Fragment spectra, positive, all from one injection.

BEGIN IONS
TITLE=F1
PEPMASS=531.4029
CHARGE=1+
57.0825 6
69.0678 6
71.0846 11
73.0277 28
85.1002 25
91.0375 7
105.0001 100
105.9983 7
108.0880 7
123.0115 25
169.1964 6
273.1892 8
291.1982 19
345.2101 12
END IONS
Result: C30H59O5S+; most likely C30H58O5S as [M+H]+. No structure assigned. Estimated probability 0.94. Elutes at 24.5 min.
Peak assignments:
m/z 345.2101 C18H33O4S+
m/z 291.1982 C15H31O3S+
m/z 273.1892 C15H29O2S+
m/z 123.0115 C3H7O3S+
m/z 105.0001 C3H5O2S+
m/z 85.1002 C6H13+
m/z 73.0277 C3H5O2+
m/z 71.0846 C5H11+
Structure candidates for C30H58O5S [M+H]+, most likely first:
30% Didodecyl 3,3'-sulphinylbispropionate, CCCCCCCCCCCCOC(=O)CC[S+]([O-])CCC(=O)OCCCCCCCCCCCC
4% CCCCCCCCCCCCOC(=O)CCSCCC(=O)OCCCCCCC(O)CCCCC
3% CCCCCCCCCCCCOC(=O)CCSCC(O)C(=O)OCCCCCCCCCCCC
3% CCCCCCCCCCCCOC(=O)CCSCCC(=O)OCCCCCCCCCCCCO (in silico)
60% something else

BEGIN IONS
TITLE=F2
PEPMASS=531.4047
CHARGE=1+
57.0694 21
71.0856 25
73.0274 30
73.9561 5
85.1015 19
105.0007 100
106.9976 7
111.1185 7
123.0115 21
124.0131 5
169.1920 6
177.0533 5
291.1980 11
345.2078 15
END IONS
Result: [M+H]+ of C30H58O5S; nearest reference CCCCCCCCCCCCOC(=O)CCSCCC(=O)OCCCCCCC(O)CCCCC, or a close isomer. Chain isomers are possible. Elutes at 24.7 min.
Peak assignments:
m/z 345.2078 C18H33O4S+
m/z 291.1980 C15H31O3S+
m/z 123.0115 C3H7O3S+
m/z 105.0007 C3H5O2S+
m/z 85.1015 C6H13+
m/z 73.0274 C3H5O2+
m/z 71.0856 C5H11+

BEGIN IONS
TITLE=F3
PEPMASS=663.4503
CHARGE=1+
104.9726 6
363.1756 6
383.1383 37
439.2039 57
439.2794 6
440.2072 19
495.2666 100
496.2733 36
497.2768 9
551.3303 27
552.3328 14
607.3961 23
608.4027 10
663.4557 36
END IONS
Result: Formula C42H63O4P, ion [M+H]+. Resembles Tris(2,4-di-tert-butylphenyl)phosphate (CC(C)(C)c1ccc(OP(=O)(Oc2ccc(C(C)(C)C)cc2C(C)(C)C)Oc2ccc(C(C)(C)C)cc2C(C)(C)C)c(C(C)(C)C)c1) but not peak for peak; possibly an isomer. Elutes at 25.9 min.
Peak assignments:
m/z 663.4557 precursor
m/z 552.3328 C34H49O4P+•
m/z 551.3303 C34H48O4P+
m/z 496.2733 C30H41O4P+•
m/z 495.2666 C30H40O4P+
m/z 439.2039 C26H32O4P+
m/z 383.1383 C22H24O4P+

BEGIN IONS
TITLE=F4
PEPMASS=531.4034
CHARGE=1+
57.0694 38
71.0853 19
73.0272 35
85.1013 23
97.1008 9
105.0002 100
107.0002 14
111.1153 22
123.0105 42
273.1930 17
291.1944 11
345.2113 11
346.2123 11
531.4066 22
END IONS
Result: C30H58O5S, [M+H]+: CCCCCCCCCCCCOC(=O)CCSCCC(=O)OCCCCCCC(O)CCCCC or an isomer (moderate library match). Chain, branch and double-bond positions are not determined. Elutes at 25.1 min.
Peak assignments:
m/z 531.4066 precursor
m/z 345.2113 C18H33O4S+
m/z 291.1944 C18H27O3+
m/z 123.0105 C3H7O3S+
m/z 111.1153 C8H15+
m/z 105.0002 C3H5O2S+
m/z 97.1008 C7H13+
m/z 85.1013 C6H13+
m/z 73.0272 C3H5O2+
m/z 71.0853 C5H11+

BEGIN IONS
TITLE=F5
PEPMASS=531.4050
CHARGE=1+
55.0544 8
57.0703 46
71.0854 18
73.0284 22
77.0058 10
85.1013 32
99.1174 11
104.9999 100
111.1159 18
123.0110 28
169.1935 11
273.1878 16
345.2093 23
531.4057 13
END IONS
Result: Level 3: C30H58O5S | [M+H]+ | O(CCCCCCC(O)CCCCC)C(=O)CCSCCC(=O)OCCCCCCCCCCCC or isomer The spectrum does not place double bonds or branches. Elutes at 24.7 min.
Peak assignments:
m/z 531.4057 precursor
m/z 345.2093 C18H33O4S+
m/z 273.1878 C15H29O2S+
m/z 169.1935 C12H25+
m/z 123.0110 C3H7O3S+
m/z 111.1159 C8H15+
m/z 104.9999 C3H5O2S+
m/z 99.1174 C7H15+
m/z 85.1013 C6H13+
m/z 77.0058 C2H5OS+
m/z 73.0284 C3H5O2+
m/z 71.0854 C5H11+

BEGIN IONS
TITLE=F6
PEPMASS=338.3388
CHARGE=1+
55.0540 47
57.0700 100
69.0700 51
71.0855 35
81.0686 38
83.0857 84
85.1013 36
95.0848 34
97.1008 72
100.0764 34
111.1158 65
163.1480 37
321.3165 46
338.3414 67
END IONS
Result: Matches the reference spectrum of FA 22:1 amide: C22H43NO, ion [M+H]+. Elutes at 23.6 min.
Peak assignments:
m/z 338.3414 precursor
m/z 321.3165 C22H41O+
m/z 163.1480 C12H19+
m/z 111.1158 C8H15+
m/z 100.0764 C5H10NO+
m/z 97.1008 C7H13+
m/z 95.0848 C7H11+
m/z 85.1013 C6H13+
m/z 83.0857 C6H11+
m/z 81.0686 C6H9+
m/z 71.0855 C5H11+
m/z 69.0700 C5H9+
m/z 57.0700 C4H9+
m/z 55.0540 C4H7+

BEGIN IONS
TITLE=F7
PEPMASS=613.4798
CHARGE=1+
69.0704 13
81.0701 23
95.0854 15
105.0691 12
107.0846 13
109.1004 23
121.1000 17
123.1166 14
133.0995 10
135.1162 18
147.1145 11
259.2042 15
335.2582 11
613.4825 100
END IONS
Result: Ion formula probably C39H65O5+. Elutes at 23.2 min.
Peak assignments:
m/z 613.4825 precursor
m/z 335.2582 C21H35O3+
m/z 259.2042 C18H27O+
m/z 135.1162 C10H15+
m/z 123.1166 C9H15+
m/z 121.1000 C9H13+
m/z 109.1004 C8H13+
m/z 107.0846 C8H11+
m/z 105.0691 C8H9+
m/z 95.0854 C7H11+
m/z 81.0701 C6H9+
m/z 69.0704 C5H9+

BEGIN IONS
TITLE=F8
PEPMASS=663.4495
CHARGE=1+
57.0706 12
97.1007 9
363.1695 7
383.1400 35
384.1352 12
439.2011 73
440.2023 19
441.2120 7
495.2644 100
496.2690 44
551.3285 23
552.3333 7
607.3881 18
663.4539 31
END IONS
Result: Tentative: Tris(2,4-di-tert-butylphenyl)phosphate (C42H63O4P, [M+H]+), CC(C)(C)c1ccc(OP(=O)(Oc2ccc(C(C)(C)C)cc2C(C)(C)C)Oc2ccc(C(C)(C)C)cc2C(C)(C)C)c(C(C)(C)C)c1, or a close isomer. Elutes at 25.9 min.
Peak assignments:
m/z 663.4539 precursor
m/z 607.3881 C38H56O4P+
m/z 551.3285 C34H48O4P+
m/z 495.2644 C30H40O4P+
m/z 439.2011 C26H32O4P+
m/z 383.1400 C22H24O4P+

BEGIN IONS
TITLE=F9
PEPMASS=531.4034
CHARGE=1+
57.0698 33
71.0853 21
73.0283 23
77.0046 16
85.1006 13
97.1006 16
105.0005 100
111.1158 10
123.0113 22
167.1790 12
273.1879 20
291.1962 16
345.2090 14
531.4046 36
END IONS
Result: Level 3: C30H58O5S | [M+H]+ | CCCCCCCCCCCCOC(=O)CCSCCC(=O)OCCCCCCC(O)CCCCC or isomer Chain isomers are possible. Elutes at 24.7 min.
Peak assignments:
m/z 531.4046 precursor
m/z 345.2090 C18H33O4S+
m/z 273.1879 C15H29O2S+
m/z 167.1790 C12H23+
m/z 123.0113 C3H7O3S+
m/z 111.1158 C8H15+
m/z 105.0005 C3H5O2S+
m/z 97.1006 C7H13+
m/z 85.1006 C6H13+
m/z 77.0046 C2H5OS+
m/z 73.0283 C3H5O2+
m/z 71.0853 C5H11+

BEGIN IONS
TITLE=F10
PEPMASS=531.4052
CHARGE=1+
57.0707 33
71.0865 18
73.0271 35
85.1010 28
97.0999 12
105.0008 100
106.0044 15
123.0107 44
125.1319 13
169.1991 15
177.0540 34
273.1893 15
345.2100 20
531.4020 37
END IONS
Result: C30H58O5S, [M+H]+: CCCCCCCCCCCCOC(=O)CCSCCC(=O)OCCCCCCC(O)CCCCC or an isomer (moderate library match). Chain, branch and double-bond positions are not determined. Elutes at 24.6 min.
Peak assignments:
m/z 531.4020 precursor
m/z 345.2100 C18H33O4S+
m/z 273.1893 C15H29O2S+
m/z 125.1319 C9H17+
m/z 123.0107 C3H7O3S+
m/z 105.0008 C3H5O2S+
m/z 97.0999 C7H13+
m/z 85.1010 C6H13+
m/z 73.0271 C3H5O2+
m/z 71.0865 C5H11+

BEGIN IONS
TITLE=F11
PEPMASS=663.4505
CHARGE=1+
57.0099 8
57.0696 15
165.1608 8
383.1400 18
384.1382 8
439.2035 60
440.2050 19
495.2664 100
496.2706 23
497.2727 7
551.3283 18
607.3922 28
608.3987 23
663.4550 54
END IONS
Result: Tentative: Tris(2,4-di-tert-butylphenyl)phosphate (C42H63O4P, [M+H]+), CC(C)(C)c1ccc(OP(=O)(Oc2ccc(C(C)(C)C)cc2C(C)(C)C)Oc2ccc(C(C)(C)C)cc2C(C)(C)C)c(C(C)(C)C)c1, or a close isomer. Elutes at 25.7 min.
Peak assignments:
m/z 663.4550 precursor
m/z 608.3987 C38H57O4P+•
m/z 607.3922 C38H56O4P+
m/z 551.3283 C34H48O4P+
m/z 495.2664 C30H40O4P+
m/z 439.2035 C26H32O4P+
m/z 383.1400 C22H24O4P+

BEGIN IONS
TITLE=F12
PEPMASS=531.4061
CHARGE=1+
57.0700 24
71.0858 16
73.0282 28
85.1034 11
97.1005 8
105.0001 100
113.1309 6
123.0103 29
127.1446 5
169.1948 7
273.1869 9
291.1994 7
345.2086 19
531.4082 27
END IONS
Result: [M+H]+ of C30H58O5S; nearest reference CCCCCCCCCCCCOC(=O)CCSCCC(=O)OCCCCCCC(O)CCCCC, or a close isomer. The spectrum does not place double bonds or branches. Elutes at 24.9 min.
Peak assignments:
m/z 531.4082 precursor
m/z 345.2086 C18H33O4S+
m/z 291.1994 C15H31O3S+
m/z 273.1869 C15H29O2S+
m/z 169.1948 C12H25+
m/z 123.0103 C3H7O3S+
m/z 105.0001 C3H5O2S+
m/z 97.1005 C7H13+
m/z 73.0282 C3H5O2+
m/z 71.0858 C5H11+

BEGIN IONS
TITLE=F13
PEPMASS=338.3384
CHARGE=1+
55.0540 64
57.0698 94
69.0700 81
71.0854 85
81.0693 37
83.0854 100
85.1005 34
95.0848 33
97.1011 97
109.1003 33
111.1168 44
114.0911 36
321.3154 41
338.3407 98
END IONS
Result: Lipid FA 22:1 amide (C22H43NO, [M+H]+), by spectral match. Elutes at 23.6 min.
Peak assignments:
m/z 338.3407 precursor
m/z 321.3154 C22H41O+
m/z 114.0911 C6H12NO+
m/z 111.1168 C8H15+
m/z 109.1003 C8H13+
m/z 97.1011 C7H13+
m/z 95.0848 C7H11+
m/z 85.1005 C6H13+
m/z 83.0854 C6H11+
m/z 81.0693 C6H9+
m/z 71.0854 C5H11+
m/z 69.0700 C5H9+
m/z 57.0698 C4H9+
m/z 55.0540 C4H7+

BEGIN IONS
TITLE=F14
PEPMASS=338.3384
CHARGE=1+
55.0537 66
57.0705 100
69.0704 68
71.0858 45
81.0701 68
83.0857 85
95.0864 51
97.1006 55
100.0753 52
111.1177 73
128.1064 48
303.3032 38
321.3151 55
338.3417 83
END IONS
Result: Ion formula probably C22H44NO+. Estimated probability 0.80. Elutes at 23.5 min.
Peak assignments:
m/z 338.3417 precursor
m/z 321.3151 C22H41O+
m/z 303.3032 C22H39+
m/z 128.1064 C7H14NO+
m/z 111.1177 C8H15+
m/z 100.0753 C5H10NO+
m/z 97.1006 C7H13+
m/z 95.0864 C7H11+
m/z 83.0857 C6H11+
m/z 81.0701 C6H9+
m/z 71.0858 C5H11+
m/z 69.0704 C5H9+
m/z 57.0705 C4H9+
m/z 55.0537 C4H7+

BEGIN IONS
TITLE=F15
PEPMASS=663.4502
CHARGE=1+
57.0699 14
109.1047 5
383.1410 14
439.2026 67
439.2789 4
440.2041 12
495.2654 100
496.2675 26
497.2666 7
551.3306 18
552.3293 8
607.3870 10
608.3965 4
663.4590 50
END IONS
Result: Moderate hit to Tris(2,4-di-tert-butylphenyl)phosphate, CC(C)(C)c1ccc(OP(=O)(Oc2ccc(C(C)(C)C)cc2C(C)(C)C)Oc2ccc(C(C)(C)C)cc2C(C)(C)C)c(C(C)(C)C)c1; C42H63O4P as [M+H]+. The formula is firmer than the structure. Elutes at 26.1 min.
Peak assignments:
m/z 663.4590 precursor
m/z 607.3870 C38H56O4P+
m/z 551.3306 C34H48O4P+
m/z 495.2654 C30H40O4P+
m/z 439.2026 C26H32O4P+
m/z 383.1410 C22H24O4P+

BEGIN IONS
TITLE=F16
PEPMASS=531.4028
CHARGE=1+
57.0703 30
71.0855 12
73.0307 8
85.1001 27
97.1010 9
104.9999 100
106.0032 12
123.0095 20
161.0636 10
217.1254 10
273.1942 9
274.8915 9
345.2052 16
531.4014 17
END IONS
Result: C30H59O5S+; most likely C30H58O5S as [M+H]+. No structure assigned. Estimated probability 0.91. Elutes at 25.1 min.
Peak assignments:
m/z 531.4014 precursor
m/z 217.1254 C11H21O2S+
m/z 161.0636 C7H13O2S+
m/z 123.0095 C3H7O3S+
m/z 104.9999 C3H5O2S+
m/z 97.1010 C7H13+
m/z 85.1001 C6H13+
m/z 71.0855 C5H11+
m/z 57.0703 C4H9+
Structure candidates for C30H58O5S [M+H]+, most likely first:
30% Didodecyl 3,3'-sulphinylbispropionate, CCCCCCCCCCCCOC(=O)CC[S+]([O-])CCC(=O)OCCCCCCCCCCCC
4% CCCCCCCCCCCCOC(=O)CCSCCC(=O)OCCCCCCC(O)CCCCC
3% CCCCCCCCCCCCOC(=O)CCSCC(O)C(=O)OCCCCCCCCCCCC
3% CCCCCCCCCCCCOC(=O)CCSCCC(=O)OCCCCCCCCCCCCO (in silico)
60% something else

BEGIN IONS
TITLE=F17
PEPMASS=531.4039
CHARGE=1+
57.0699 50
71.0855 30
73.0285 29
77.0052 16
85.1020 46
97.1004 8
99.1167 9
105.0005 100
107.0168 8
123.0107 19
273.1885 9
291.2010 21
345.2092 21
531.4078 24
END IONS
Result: C30H58O5S, [M+H]+: CCCCCCCCCCCCOC(=O)CCSCCC(=O)OCCCCCCC(O)CCCCC or an isomer (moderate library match). Branching and double-bond position are not determined by this spectrum. Elutes at 24.7 min.
Peak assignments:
m/z 531.4078 precursor
m/z 345.2092 C18H33O4S+
m/z 273.1885 C15H29O2S+
m/z 123.0107 C3H7O3S+
m/z 105.0005 C3H5O2S+
m/z 99.1167 C7H15+
m/z 97.1004 C7H13+
m/z 85.1020 C6H13+
m/z 77.0052 C2H5OS+
m/z 73.0285 C3H5O2+
m/z 71.0855 C5H11+

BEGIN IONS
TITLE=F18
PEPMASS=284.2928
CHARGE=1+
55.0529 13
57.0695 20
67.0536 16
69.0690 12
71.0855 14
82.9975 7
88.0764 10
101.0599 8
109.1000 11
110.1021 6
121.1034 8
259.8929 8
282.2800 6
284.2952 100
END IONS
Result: Ion formula C18H38NO+; adduct and structure open. Estimated probability 0.99. Elutes at 25.7 min.
Peak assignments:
m/z 284.2952 precursor
m/z 109.1000 C8H13+
m/z 88.0764 C4H10NO+
m/z 71.0855 C5H11+
m/z 69.0690 C5H9+
m/z 67.0536 C5H7+
m/z 57.0695 C4H9+
m/z 55.0529 C4H7+

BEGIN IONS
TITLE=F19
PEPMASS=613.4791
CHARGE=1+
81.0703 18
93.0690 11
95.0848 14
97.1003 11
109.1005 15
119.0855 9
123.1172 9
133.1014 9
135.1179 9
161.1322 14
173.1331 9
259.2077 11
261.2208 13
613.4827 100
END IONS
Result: C39H65O5+; most likely C39H64O5 as [M+H]+. No structure assigned. Class: Glycerolipids. Estimated probability 0.93. Elutes at 23.2 min.
Peak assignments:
m/z 613.4827 precursor
m/z 261.2208 C18H29O+
m/z 173.1331 C13H17+
m/z 161.1322 C12H17+
m/z 133.1014 C10H13+
m/z 123.1172 C9H15+
m/z 119.0855 C9H11+
m/z 109.1005 C8H13+
m/z 97.1003 C7H13+
m/z 95.0848 C7H11+
m/z 93.0690 C7H9+
m/z 81.0703 C6H9+

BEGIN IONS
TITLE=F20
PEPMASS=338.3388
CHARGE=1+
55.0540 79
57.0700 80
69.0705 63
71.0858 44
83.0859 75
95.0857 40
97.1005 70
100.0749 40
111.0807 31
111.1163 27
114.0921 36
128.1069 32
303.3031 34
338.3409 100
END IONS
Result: Ion formula probably C22H44NO+. Estimated probability 0.80. Elutes at 23.6 min.
Peak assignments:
m/z 338.3409 precursor
m/z 303.3031 C22H39+
m/z 128.1069 C7H14NO+
m/z 114.0921 C6H12NO+
m/z 111.1163 C8H15+
m/z 111.0807 C7H11O+
m/z 100.0749 C5H10NO+
m/z 97.1005 C7H13+
m/z 95.0857 C7H11+
m/z 83.0859 C6H11+
m/z 71.0858 C5H11+
m/z 69.0705 C5H9+
m/z 57.0700 C4H9+
m/z 55.0540 C4H7+

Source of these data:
Sample origin: Nepenthes x ventrata
Mass spectrometer: Bruker Daltonics maXis series
Study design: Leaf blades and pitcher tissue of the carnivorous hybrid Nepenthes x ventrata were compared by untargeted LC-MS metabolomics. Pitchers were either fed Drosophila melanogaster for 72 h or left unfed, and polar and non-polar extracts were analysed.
Time: 72 h
Treatment: fed Drosophila melanogaster
Method: diluted 1:10 injection, positive mode
Material: pitcher tissue
Extract: polar (methanol buffer)
Project: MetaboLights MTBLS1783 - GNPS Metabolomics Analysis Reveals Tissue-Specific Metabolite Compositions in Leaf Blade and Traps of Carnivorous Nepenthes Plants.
Keywords: GNPS Metabolomics MetaboLights
